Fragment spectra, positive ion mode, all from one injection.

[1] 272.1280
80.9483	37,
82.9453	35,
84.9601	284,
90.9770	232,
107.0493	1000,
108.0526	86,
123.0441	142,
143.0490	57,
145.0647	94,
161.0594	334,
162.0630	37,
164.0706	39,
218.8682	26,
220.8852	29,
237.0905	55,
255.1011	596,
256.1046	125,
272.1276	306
Level 3: C16H17NO3 | [M+H]+ | Higenamine or isomer | C(c1ccc(O)cc1)C1NCCc2cc(O)c(O)cc21. Retention 4.8 min.
Peaks: 107.0493: C7H7O+ | 123.0441: C7H7O2+ | 143.0490: C10H7O+ | 145.0647: C10H9O+ | 161.0594: C10H9O2+ | 164.0706: C9H10NO2+ | 237.0905: C16H13O2+ loss of H2O + NH3 | 255.1011: C16H15O3+ loss of NH3 | 272.1276: precursor

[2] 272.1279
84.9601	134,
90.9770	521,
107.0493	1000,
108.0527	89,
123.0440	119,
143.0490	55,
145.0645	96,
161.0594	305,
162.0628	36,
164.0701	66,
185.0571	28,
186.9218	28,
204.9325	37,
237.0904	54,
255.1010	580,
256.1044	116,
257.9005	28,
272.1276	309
Ion formula C16H18NO3+; adduct and structure open. Retention 4.4 min.
Peaks: 107.0493: C7H7O+ | 123.0440: C7H7O2+ | 143.0490: C10H7O+ | 145.0645: C10H9O+ | 161.0594: C10H9O2+ | 164.0701: C9H10NO2+ | 237.0904: C16H13O2+ loss of H2O + NH3 | 255.1010: C16H15O3+ loss of NH3 | 272.1276: precursor

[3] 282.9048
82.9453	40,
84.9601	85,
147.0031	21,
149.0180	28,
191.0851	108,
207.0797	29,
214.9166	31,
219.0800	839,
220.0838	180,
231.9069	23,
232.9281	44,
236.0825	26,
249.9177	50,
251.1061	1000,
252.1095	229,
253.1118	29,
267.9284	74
Not annotated. Retention 4.5 min.

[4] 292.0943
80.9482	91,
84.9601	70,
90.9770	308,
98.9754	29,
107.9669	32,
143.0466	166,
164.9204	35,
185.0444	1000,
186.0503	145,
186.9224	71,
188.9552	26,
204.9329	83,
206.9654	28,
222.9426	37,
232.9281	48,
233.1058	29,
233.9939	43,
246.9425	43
No annotation. Retention 4.4 min.

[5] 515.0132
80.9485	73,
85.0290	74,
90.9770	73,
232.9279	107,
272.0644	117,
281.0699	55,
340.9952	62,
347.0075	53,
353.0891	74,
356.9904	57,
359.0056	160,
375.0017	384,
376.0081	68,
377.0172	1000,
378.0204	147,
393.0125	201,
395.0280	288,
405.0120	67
Not annotated. Retention 4.6 min.

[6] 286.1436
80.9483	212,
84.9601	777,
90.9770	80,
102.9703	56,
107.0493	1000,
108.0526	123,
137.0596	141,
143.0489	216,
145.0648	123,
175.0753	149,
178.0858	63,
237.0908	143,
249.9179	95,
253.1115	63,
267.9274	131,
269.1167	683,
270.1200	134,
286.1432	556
Ion formula C17H20NO3+; adduct and structure open. Retention 4.7 min.
Peaks: 107.0493: C7H7O+ | 137.0596: C8H9O2+ | 143.0489: C10H7O+ | 145.0648: C10H9O+ | 175.0753: C11H11O2+ | 178.0858: C10H12NO2+ | 237.0908: C16H13O2+ loss of CH7NO | 269.1167: C17H17O3+ loss of NH3 | 286.1432: precursor

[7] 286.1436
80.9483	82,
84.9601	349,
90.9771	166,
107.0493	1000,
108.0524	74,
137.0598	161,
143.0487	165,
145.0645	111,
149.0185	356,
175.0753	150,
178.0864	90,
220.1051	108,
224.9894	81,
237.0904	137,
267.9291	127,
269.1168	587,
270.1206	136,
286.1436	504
Ion formula C17H20NO3+; adduct and structure open. Retention 4.5 min.
Peaks: 107.0493: C7H7O+ | 137.0598: C8H9O2+ | 143.0487: C10H7O+ | 145.0645: C10H9O+ | 175.0753: C11H11O2+ | 178.0864: C10H12NO2+ | 237.0904: C16H13O2+ loss of CH7NO | 269.1168: C17H17O3+ loss of NH3 | 286.1436: precursor

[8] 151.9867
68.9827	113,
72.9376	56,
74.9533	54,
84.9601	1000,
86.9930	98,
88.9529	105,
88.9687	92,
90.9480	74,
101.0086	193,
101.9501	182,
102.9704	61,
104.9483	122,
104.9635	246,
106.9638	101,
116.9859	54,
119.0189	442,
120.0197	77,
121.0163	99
Not annotated. Retention 4.7 min.

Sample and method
Source: Nelumbo nucifera
Acquired on: Q Exactive
Study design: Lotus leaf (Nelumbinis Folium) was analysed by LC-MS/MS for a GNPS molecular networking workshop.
Material: leaf
Method: Q Exactive
Dataset: Workshop molecular network
Accession: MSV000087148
